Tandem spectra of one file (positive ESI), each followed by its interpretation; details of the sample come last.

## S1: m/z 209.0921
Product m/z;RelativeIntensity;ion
70.065;999;C4H8N+
181.098;624;C9H13N2O2+ (CO lost)
84.045;274;C4H6NO+
209.093;206;C10H13N2O3+ precursor
110.071;59;
191.118;50;
139.087;42;C7H11N2O+ (C3H2O2 lost)
192.102;39;
125.071;26;
136.087;25;
181.134;22;
84.081;21;
86.096;16;
166.061;15;
94.065;14;
153.102;12;
163.123;11;
192.077;11;
153.139;11;
164.118;10;
What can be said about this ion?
Ion formula C10H13N2O3+; adduct and structure open. Energy setting: 30.
Structure candidates, most likely first: 21% 1,7-diazatricyclo[7.3.0.03,7]dodecane-2,6,8-trione, O=C1C2CCC(=O)N2C(=O)C2CCCN12 as [M+H]+; 10% Cyclo(Pro-Glu), O=C(O)CCC1NC(=O)C2CCCN2C1=O as [M+H-H2O]+; 6% PyroGlu-Pro, O=C1CCC(C(=O)N2CCCC2C(=O)O)N1 as [M+H-H2O]+; 63% not listed

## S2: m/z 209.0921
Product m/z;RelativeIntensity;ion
70.065;999;C4H8N+
181.098;559;C9H13N2O2+ (CO lost)
84.045;257;C4H6NO+
209.093;212;C10H13N2O3+ precursor
192.102;42;
139.087;37;
110.072;34;
191.118;29;
125.071;24;
136.087;17;
84.081;17;
163.123;13;
181.134;12;
153.103;11;
Annotation?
Ion formula C10H13N2O3+; adduct and structure open. Energy setting: 30.
Structure candidates, most likely first: 21% 1,7-diazatricyclo[7.3.0.03,7]dodecane-2,6,8-trione, O=C1C2CCC(=O)N2C(=O)C2CCCN12 as [M+H]+; 10% Cyclo(Pro-Glu), O=C(O)CCC1NC(=O)C2CCCN2C1=O as [M+H-H2O]+; 6% PyroGlu-Pro, O=C1CCC(C(=O)N2CCCC2C(=O)O)N1 as [M+H-H2O]+; 63% not listed

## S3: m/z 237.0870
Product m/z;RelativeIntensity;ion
166.087;999;C9H12NO2+ (C2HNO2 lost)
120.081;927;C8H10N+
219.113;41;
191.118;33;
149.060;27;
131.049;25;
110.071;16;
136.076;13;
146.060;11;
86.097;10;
What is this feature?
C11H13N2O4+; most likely C11H12N2O4 as [M+H]+. No structure assigned. Energy setting: 30.
Structure candidates for C11H12N2O4 [M+H]+, most likely first: 8% O=CNC(=O)NC(Cc1ccccc1)C(=O)O (in silico); 6% NC(=O)C(=O)NC(Cc1ccccc1)C(=O)O (in silico); 86% not listed

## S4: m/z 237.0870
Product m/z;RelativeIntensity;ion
136.076;999;C8H10NO+
174.055;671;C10H8NO2+ (CH5NO2 lost)
146.060;633;C9H8NO+ (C2H5NO3 lost)
132.081;568;
192.066;539;C10H10NO3+ (CH3NO lost)
191.118;481;
94.065;390;C6H8N+
178.087;329;
219.113;291;
150.055;258;C8H8NO2+ (C3H5NO2 lost)
202.050;238;C11H8NO3+ (H2O + NH3 lost)
167.082;204;
110.072;145;
192.102;145;
146.097;128;
164.071;117;C9H10NO2+ (C2H3NO2 lost)
120.045;114;C7H6NO+
174.092;102;
149.071;99;
72.081;97;
138.053;89;
120.081;86;
Annotation?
C11H12N2O4, [M+H]+: Formylkynurenine or an isomer (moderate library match). NC(CC(=O)c1ccccc1NC=O)C(=O)O. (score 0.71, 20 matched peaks). Energy setting: 30.

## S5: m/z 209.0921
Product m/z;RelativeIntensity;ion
70.065;999;C4H8N+
181.098;462;C9H13N2O2+ (CO lost)
84.045;254;C4H6NO+
209.093;188;C10H13N2O3+ precursor
139.087;28;
136.100;18;
110.072;16;
125.071;15;
Which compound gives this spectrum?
Ion formula C10H13N2O3+; adduct and structure open. Energy setting: 30.
Structure candidates, most likely first: 21% 1,7-diazatricyclo[7.3.0.03,7]dodecane-2,6,8-trione, O=C1C2CCC(=O)N2C(=O)C2CCCN12 as [M+H]+; 10% Cyclo(Pro-Glu), O=C(O)CCC1NC(=O)C2CCCN2C1=O as [M+H-H2O]+; 6% PyroGlu-Pro, O=C1CCC(C(=O)N2CCCC2C(=O)O)N1 as [M+H-H2O]+; 63% not listed

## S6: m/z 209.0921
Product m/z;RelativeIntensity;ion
70.065;999;C4H8N+
181.098;490;C9H13N2O2+ (CO lost)
84.045;262;C4H6NO+
209.093;216;C10H13N2O3+ precursor
139.087;41;C7H11N2O+ (C3H2O2 lost)
125.071;21;
192.102;21;
136.100;17;
110.072;13;
Best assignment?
Ion formula C10H13N2O3+; adduct and structure open. Energy setting: 30.
Structure candidates, most likely first: 21% 1,7-diazatricyclo[7.3.0.03,7]dodecane-2,6,8-trione, O=C1C2CCC(=O)N2C(=O)C2CCCN12 as [M+H]+; 10% Cyclo(Pro-Glu), O=C(O)CCC1NC(=O)C2CCCN2C1=O as [M+H-H2O]+; 6% PyroGlu-Pro, O=C1CCC(C(=O)N2CCCC2C(=O)O)N1 as [M+H-H2O]+; 63% not listed

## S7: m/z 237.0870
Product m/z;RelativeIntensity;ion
166.087;999;C9H12NO2+ (C2HNO2 lost)
120.081;945;C8H10N+
191.118;32;
219.113;31;
149.060;28;
131.049;24;
194.138;14;
110.071;11;
86.097;10;
What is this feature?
C11H13N2O4+; most likely C11H12N2O4 as [M+H]+. No structure assigned. Energy setting: 30.
Structure candidates for C11H12N2O4 [M+H]+, most likely first: 8% O=CNC(=O)NC(Cc1ccccc1)C(=O)O (in silico); 6% NC(=O)C(=O)NC(Cc1ccccc1)C(=O)O (in silico); 86% not listed

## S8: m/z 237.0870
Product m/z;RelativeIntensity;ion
166.087;999;C9H12NO2+ (C2HNO2 lost)
120.081;934;C8H10N+
194.138;660;
182.138;332;
193.134;146;
181.134;119;
86.097;41;
219.113;41;
191.118;38;
56.050;32;
70.065;31;
110.072;30;
173.129;27;
149.060;26;
72.081;24;
146.060;22;
131.049;21;
208.153;20;
84.081;19;
175.120;19;
136.076;16;
174.132;14;
Best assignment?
C11H13N2O4+; most likely C11H12N2O4 as [M+H]+. No structure assigned. Energy setting: 30.
Structure candidates for C11H12N2O4 [M+H]+, most likely first: 18% NC(=O)C(=O)NC(Cc1ccccc1)C(=O)O (in silico); 82% not listed

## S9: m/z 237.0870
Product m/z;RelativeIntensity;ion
166.087;999;C9H12NO2+ (C2HNO2 lost)
120.081;941;C8H10N+
194.138;54;
191.118;32;
149.060;29;
219.113;28;
182.137;26;
131.049;23;
193.134;12;
110.072;11;
Which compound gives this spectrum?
C11H13N2O4+; most likely C11H12N2O4 as [M+H]+. No structure assigned. Energy setting: 30.
Structure candidates for C11H12N2O4 [M+H]+, most likely first: 8% O=CNC(=O)NC(Cc1ccccc1)C(=O)O (in silico); 6% NC(=O)C(=O)NC(Cc1ccccc1)C(=O)O (in silico); 86% not listed

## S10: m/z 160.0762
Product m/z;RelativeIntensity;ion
160.076;999;C10H10NO+ precursor
132.081;51;C9H10N+ (CO lost)
114.128;22;
130.065;19;C9H8N+ (CH2O lost)
Identity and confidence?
C10H10NO+; most likely C10H9NO as [M+H]+. No structure assigned. Energy setting: 50.
Structure candidates for C10H9NO [M+H]+, most likely first: 17% Indole-3-acetaldehyde, O=CCc1c[nH]c2ccccc12; 83% not listed

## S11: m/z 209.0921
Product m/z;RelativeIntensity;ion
70.065;999;C4H8N+
181.098;475;C9H13N2O2+ (CO lost)
84.045;259;C4H6NO+
209.093;197;C10H13N2O3+ precursor
139.087;24;
125.071;16;
110.071;14;
Best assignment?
Ion formula C10H13N2O3+; adduct and structure open. Energy setting: 30.
Structure candidates, most likely first: 21% 1,7-diazatricyclo[7.3.0.03,7]dodecane-2,6,8-trione, O=C1C2CCC(=O)N2C(=O)C2CCCN12 as [M+H]+; 10% Cyclo(Pro-Glu), O=C(O)CCC1NC(=O)C2CCCN2C1=O as [M+H-H2O]+; 6% PyroGlu-Pro, O=C1CCC(C(=O)N2CCCC2C(=O)O)N1 as [M+H-H2O]+; 63% not listed

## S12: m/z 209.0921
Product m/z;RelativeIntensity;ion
70.065;999;C4H8N+
181.098;501;C9H13N2O2+ (CO lost)
84.045;256;C4H6NO+
209.093;198;C10H13N2O3+ precursor
139.087;35;
125.071;21;
110.071;19;
179.155;12;
Which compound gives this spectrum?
Ion formula C10H13N2O3+; adduct and structure open. Likely class: Carboxylic acids and derivatives. Energy setting: 30.
Structure candidates, most likely first: 21% 1,7-diazatricyclo[7.3.0.03,7]dodecane-2,6,8-trione, O=C1C2CCC(=O)N2C(=O)C2CCCN12 as [M+H]+; 10% Cyclo(Pro-Glu), O=C(O)CCC1NC(=O)C2CCCN2C1=O as [M+H-H2O]+; 6% PyroGlu-Pro, O=C1CCC(C(=O)N2CCCC2C(=O)O)N1 as [M+H-H2O]+; 63% not listed

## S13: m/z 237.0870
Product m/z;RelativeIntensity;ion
136.076;999;C8H10NO+
146.060;652;C9H8NO+ (C2H5NO3 lost)
174.055;646;C10H8NO2+ (CH5NO2 lost)
192.066;552;C10H10NO3+ (CH3NO lost)
94.065;388;C6H8N+
150.055;259;C8H8NO2+ (C3H5NO2 lost)
202.050;211;C11H8NO3+ (H2O + NH3 lost)
132.081;195;
191.118;192;
219.113;143;
167.082;125;
164.071;119;C9H10NO2+ (C2H3NO2 lost)
178.087;109;
110.071;97;
120.045;85;C7H6NO+
99.008;75;C4H3O3+
192.102;72;
138.053;72;
118.065;68;C8H8N+
120.081;56;
220.061;56;C11H10NO4+ (NH3 lost)
163.087;55;C9H11N2O+ (C2H2O3 lost)
What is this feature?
Formula C11H12N2O4, ion [M+H]+. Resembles Formylkynurenine (NC(CC(=O)c1ccccc1NC=O)C(=O)O) but not peak for peak; possibly an isomer. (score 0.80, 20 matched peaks). Energy setting: 30.

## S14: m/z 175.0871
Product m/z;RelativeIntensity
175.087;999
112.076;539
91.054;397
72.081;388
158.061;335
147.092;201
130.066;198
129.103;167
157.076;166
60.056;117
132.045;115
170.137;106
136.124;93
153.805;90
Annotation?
No confident match or formula. Energy setting: 30.

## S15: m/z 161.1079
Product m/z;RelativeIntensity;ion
161.108;999;C10H13N2+ precursor
120.081;168;C8H10N+ (C2H3N lost)
144.081;139;C10H10N+ (NH3 lost)
Identity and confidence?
Ion formula C10H13N2+; adduct and structure open. Energy setting: 20.

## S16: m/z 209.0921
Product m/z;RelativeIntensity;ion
70.065;999;C4H8N+
181.098;510;C9H13N2O2+ (CO lost)
84.045;268;C4H6NO+
209.093;207;C10H13N2O3+ precursor
139.087;52;C7H11N2O+ (C3H2O2 lost)
192.102;30;
136.100;20;
110.071;18;
125.071;16;
191.119;11;
What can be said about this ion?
Ion formula C10H13N2O3+; adduct and structure open. Energy setting: 30.
Structure candidates, most likely first: 21% 1,7-diazatricyclo[7.3.0.03,7]dodecane-2,6,8-trione, O=C1C2CCC(=O)N2C(=O)C2CCCN12 as [M+H]+; 10% Cyclo(Pro-Glu), O=C(O)CCC1NC(=O)C2CCCN2C1=O as [M+H-H2O]+; 6% PyroGlu-Pro, O=C1CCC(C(=O)N2CCCC2C(=O)O)N1 as [M+H-H2O]+; 63% not listed

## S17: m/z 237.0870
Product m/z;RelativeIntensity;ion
166.087;999;C9H12NO2+ (C2HNO2 lost)
120.081;949;C8H10N+
219.113;48;
191.118;39;
136.076;31;
149.060;26;
146.060;26;
131.049;24;
110.071;23;
86.097;21;
174.055;18;
167.082;16;
192.066;16;
166.062;13;
72.081;12;
Annotation?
C11H13N2O4+; most likely C11H12N2O4 as [M+H]+. No structure assigned. Energy setting: 30.
Structure candidates for C11H12N2O4 [M+H]+, most likely first: 18% NC(=O)C(=O)NC(Cc1ccccc1)C(=O)O (in silico); 82% not listed

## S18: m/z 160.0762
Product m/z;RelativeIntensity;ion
160.076;999;C10H10NO+ precursor
132.081;311;C9H10N+ (CO lost)
114.128;121;
115.055;93;C9H7+ (CH3NO lost)
118.066;67;C8H8N+ (C2H2O lost)
131.069;66;
75.916;65;
79.019;63;
49.952;62;
109.972;59;
What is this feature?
C10H10NO+; most likely C10H9NO as [M+H]+. No structure assigned. Energy setting: 50.

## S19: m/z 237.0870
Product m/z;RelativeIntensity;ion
166.087;999;C9H12NO2+ (C2HNO2 lost)
120.081;899;C8H10N+
194.138;323;
182.138;167;
193.134;63;
181.134;59;
219.113;38;
191.118;28;
149.060;25;
86.097;24;
131.049;23;
56.050;18;
110.072;18;
70.065;18;
136.076;13;
173.129;11;
146.061;11;
72.081;10;
Annotation?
C11H13N2O4+; most likely C11H12N2O4 as [M+H]+. No structure assigned. Energy setting: 30.
Structure candidates for C11H12N2O4 [M+H]+, most likely first: 18% NC(=O)C(=O)NC(Cc1ccccc1)C(=O)O (in silico); 82% not listed

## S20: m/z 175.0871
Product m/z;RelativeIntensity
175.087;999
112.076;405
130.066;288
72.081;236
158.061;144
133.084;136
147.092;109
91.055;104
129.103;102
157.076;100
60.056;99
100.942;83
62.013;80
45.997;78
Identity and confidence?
No annotation. Energy setting: 30.

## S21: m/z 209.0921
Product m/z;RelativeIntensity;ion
70.065;999;C4H8N+
181.098;524;C9H13N2O2+ (CO lost)
84.045;270;C4H6NO+
209.093;203;C10H13N2O3+ precursor
139.087;60;C7H11N2O+ (C3H2O2 lost)
110.072;34;
125.071;28;
167.093;27;
136.087;18;
179.155;17;
71.086;17;
181.133;16;
84.081;16;
94.065;14;
149.082;14;
191.118;13;
166.062;11;
What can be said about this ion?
Ion formula C10H13N2O3+; adduct and structure open. Energy setting: 30.
Structure candidates, most likely first: 21% 1,7-diazatricyclo[7.3.0.03,7]dodecane-2,6,8-trione, O=C1C2CCC(=O)N2C(=O)C2CCCN12 as [M+H]+; 10% Cyclo(Pro-Glu), O=C(O)CCC1NC(=O)C2CCCN2C1=O as [M+H-H2O]+; 6% PyroGlu-Pro, O=C1CCC(C(=O)N2CCCC2C(=O)O)N1 as [M+H-H2O]+; 63% not listed

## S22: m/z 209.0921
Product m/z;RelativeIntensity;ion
70.065;999;C4H8N+
181.098;515;C9H13N2O2+ (CO lost)
84.045;261;C4H6NO+
209.093;211;C10H13N2O3+ precursor
139.087;43;C7H11N2O+ (C3H2O2 lost)
192.102;35;
110.072;21;
191.118;18;
125.071;18;
84.081;14;
86.096;11;
What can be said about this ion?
Ion formula C10H13N2O3+; adduct and structure open. Energy setting: 30.
Structure candidates, most likely first: 21% 1,7-diazatricyclo[7.3.0.03,7]dodecane-2,6,8-trione, O=C1C2CCC(=O)N2C(=O)C2CCCN12 as [M+H]+; 10% Cyclo(Pro-Glu), O=C(O)CCC1NC(=O)C2CCCN2C1=O as [M+H-H2O]+; 6% PyroGlu-Pro, O=C1CCC(C(=O)N2CCCC2C(=O)O)N1 as [M+H-H2O]+; 63% not listed

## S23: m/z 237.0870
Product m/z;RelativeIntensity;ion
166.087;999;C9H12NO2+ (C2HNO2 lost)
120.081;936;C8H10N+
194.138;134;
182.137;67;
219.113;36;
191.118;32;
193.134;29;
181.134;28;
149.060;26;
131.049;23;
86.097;17;
110.072;12;
Which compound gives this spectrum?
C11H13N2O4+; most likely C11H12N2O4 as [M+H]+. No structure assigned. Energy setting: 30.
Structure candidates for C11H12N2O4 [M+H]+, most likely first: 18% NC(=O)C(=O)NC(Cc1ccccc1)C(=O)O (in silico); 82% not listed

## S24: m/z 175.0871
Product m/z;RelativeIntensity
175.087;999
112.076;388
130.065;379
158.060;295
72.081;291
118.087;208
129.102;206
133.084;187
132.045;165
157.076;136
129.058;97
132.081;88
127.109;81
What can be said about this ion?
No annotation. Energy setting: 30.

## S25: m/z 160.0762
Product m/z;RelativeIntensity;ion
160.076;999;C10H10NO+ precursor
132.081;288;C9H10N+ (CO lost)
130.065;145;C9H8N+ (CH2O lost)
73.084;137;
72.081;130;
115.095;105;
87.100;93;
118.066;86;C8H8N+ (C2H2O lost)
60.045;75;C2H6NO+
137.990;73;
115.054;72;C9H7+ (CH3NO lost)
142.073;64;
What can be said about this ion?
Ion formula C10H10NO+; adduct and structure open. Energy setting: 50.
Structure candidates for C10H9NO [M+H]+, most likely first: 19% Indole-3-acetaldehyde, O=CCc1c[nH]c2ccccc12; 81% not listed

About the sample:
Organism or sample type: Bacteroides uniformis
MS platform: Thermo Orbitrap Exploris 480
Run details: material: culture supernatant; medium: tryptic soy broth; strain: strain A6; chromatography: Reversed phase; CORTECS UPLC T3 (50 x 2.1mm, 1.6um); sample source: Human gut bacteria; condition: MECFS
Project: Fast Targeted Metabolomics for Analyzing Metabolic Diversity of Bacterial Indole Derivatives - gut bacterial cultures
